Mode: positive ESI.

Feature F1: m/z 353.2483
strong (>30%): 353.2502 [C24H33O2+ (precursor)] 271.1720 [C18H23O2+ loss of C6H10] 335.2403 [C24H31O+ loss of H2O]
medium (5-30%): 245.1514 171.1191 [C13H15+] 253.1622 [C18H21O+] 297.1857 [C20H25O2+ loss of C4H8] 143.0869 [C11H11+] 196.1268 [C15H16+•] 227.1400 285.1861 [C19H25O2+ loss of C5H8] 169.0998 272.1707 209.1326 [C16H17+]
Result: Composition C24H33O2+; not identified further. Likely class: Steroids and steroid derivatives. (p = 1.00). Eluted at 6.1 min.

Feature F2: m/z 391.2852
strong (>30%): 355.2639 [C24H35O2+ loss of 2 H2O]
medium (5-30%): 373.2733 [C24H37O3+ loss of H2O] 356.2687 374.2771 337.2524 [C24H33O+ loss of 3 H2O] 391.2856 [C24H39O4+ (precursor)] 161.1348 159.1157 213.1650 [C16H21+] 171.1182 [C13H15+]
weak (<5%): 261.1862 133.1026 [C10H13+] 215.1803 [C16H23+] 121.1040
Result: Tentative: cholic acid (C24H40O5, [M+H-H2O]+), CC(CCC(=O)O)C1CCC2C3C(O)CC4CC(O)CCC4(C)C3CC(O)C12C, or a close isomer. Eluted at 6.6 min.

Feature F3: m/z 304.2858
strong (>30%): 304.2846 [C17H38NO3+ (precursor)]
medium (5-30%): 122.0813 [C4H12NO3+]
weak (<5%): 256.2659 [C16H34NO+ loss of CH4O2] 302.2713 85.1019 [C6H13+] 118.0843 257.2646 123.0852
Result: Composition C17H38NO3+; not identified further. Likely class: Organonitrogen compounds. (p = 0.91). Eluted at 6.9 min.
Possible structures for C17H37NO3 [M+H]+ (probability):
- N,N-bis(2-hydroxyethyl)tridecan-1-amine oxide, CCCCCCCCCCCCC[N+]([O-])(CCO)CCO: 48%
- not listed: 52%

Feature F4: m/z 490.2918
strong (>30%): 490.2928 [C22H46NNaO7P+ (precursor)] 431.2169 [C19H37NaO7P+ loss of C3H9N] 104.1079 [C5H14NO+] 487.2846
medium (5-30%): 487.7881 285.2434 [C17H33O3+] 488.2834 146.9810 184.0744 432.2227
weak (<5%): 450.2955 86.0977 [C5H12N+] 216.9801 457.7441
Result: Lipid LPC 14:0 (C22H46NO7P, [M+Na]+); chains and positions are not fixed. (p = 0.98). Eluted at 7.5 min.

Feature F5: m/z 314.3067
strong (>30%): 314.3070 [C19H40NO2+ (precursor)] 296.2957 [C19H38NO+ loss of H2O]
medium (5-30%): 297.3017 100.0737 86.0621 257.2540
weak (<5%): 258.2601 292.7402 97.1056 298.3078 149.0606 85.1022 [C6H13+] 184.0739 118.0901
Result: Ion C19H40NO2+, likely [M+H]+ of C19H39NO2; structure open. (p = 0.94). Eluted at 8.0 min.

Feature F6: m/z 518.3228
strong (>30%): 518.3223 184.0744 146.9828 [C2H5NaO4P+] 313.2753 [C19H37O3+]
medium (5-30%): 459.2485 [C21H41NaO7P+ loss of C3H9N] 104.1085 [C5H14NO+] 314.2773 515.3151 86.0976 [C5H12N+] 185.0767 125.0011 515.8123
weak (<5%): 502.3311 257.2485 [C16H33O2+]
Result: Composition C24H50NNaO7P+; not identified further. Likely class: Glycerophospholipids. (p = 1.00). Eluted at 8.1 min.

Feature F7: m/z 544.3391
strong (>30%): 544.3384 [C26H52NNaO7P+ (precursor)] 184.0736 146.9822 [C2H5NaO4P+] 339.2890
medium (5-30%): 485.2681 [C23H43NaO7P+ loss of C3H9N] 475.2145 104.1077 [C5H14NO+] 125.0008 541.3324 86.0990 340.2917 486.2682 541.8321
weak (<5%): 437.2737
Result: Composition C26H52NNaO7P+; not identified further. (p = 0.95). Eluted at 8.3 min.

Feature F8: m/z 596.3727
strong (>30%): 596.3726 184.0746 [C5H15NO4P+]
medium (5-30%): 104.1074 [C5H14NO+] 125.0006 [C2H6O4P+] 578.3679 [C32H53NO6P+ loss of H2O]
weak (<5%): 184.0483 301.1552 185.0768 166.0634 396.2488 593.2972 240.1046
Result: Lipid: LPC 24:6 (C32H54NO7P, [M+H]+). Double-bond position and branching are not determined. Eluted at 8.5 min.

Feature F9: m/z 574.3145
strong (>30%): 184.0740 [C5H15NO4P+] 574.3149 [C28H49NO9P+ (precursor)] 389.3059 [C25H41O3+] 572.3736 106.0504 [C3H8NO3+]
medium (5-30%): 88.0402 [C3H6NO2+] 173.0238 390.3112 469.2721 [C25H42O6P+] 556.3074 [C28H47NO8P+ loss of H2O] 260.0558 557.3057 104.1082 [C5H14NO+] 315.2715 [C22H35O+]
Result: Lipid LPS 22:4 (C28H48NO9P, [M+H]+); chains and positions are not fixed. (p = 0.93). Eluted at 8.5 min.

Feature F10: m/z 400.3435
strong (>30%): 400.3434 [C23H46NO4+ (precursor)]
medium (5-30%): 85.0296 [C4H5O2+]
weak (<5%): 341.2705 [C20H37O4+ loss of C3H9N] 144.1046 337.2094 239.2355 83.0868 95.0872 257.2509 240.2435 81.0713 86.0308 99.1202 85.1015
Result: Composition C23H46NO4+; not identified further. Likely class: Fatty Acyls. (p = 1.00). Eluted at 8.6 min.

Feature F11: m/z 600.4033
strong (>30%): 600.4036 [C32H59NO7P+ (precursor)] 184.0743 [C5H15NO4P+]
medium (5-30%): 104.1076 [C5H14NO+] 140.0677
weak (<5%): 185.0792 125.0006 [C2H6O4P+] 417.3370 [C27H45O3+] 582.3922 583.3228 105.1121
Result: Fragments are those of a lysophosphatidylcholine. Mass fits LPC 24:4, C32H58NO7P, as [M+H]+. Double-bond position and branching are not determined. Eluted at 9.2 min.

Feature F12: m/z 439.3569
strong (>30%): 439.3582 [C30H47O2+ (precursor)]
medium (5-30%): 421.3477 [C30H45O+ loss of H2O] 245.1892 139.1145 313.2743 135.1178 [C10H15+] 149.1318 161.1357 95.0858 [C7H11+] 409.3474 [C29H45O+ loss of CH2O] 133.1017 [C10H13+] 219.1784 273.2221 [C19H29O+] 195.1767 [C13H23O+]
Result: Composition C30H47O2+; not identified further. (p = 0.94). Eluted at 9.3 min.

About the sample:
Organism or sample type: Mus musculus
MS platform: maXis
This injection: material: colon; treatment: saline, Streptococcus
Dataset: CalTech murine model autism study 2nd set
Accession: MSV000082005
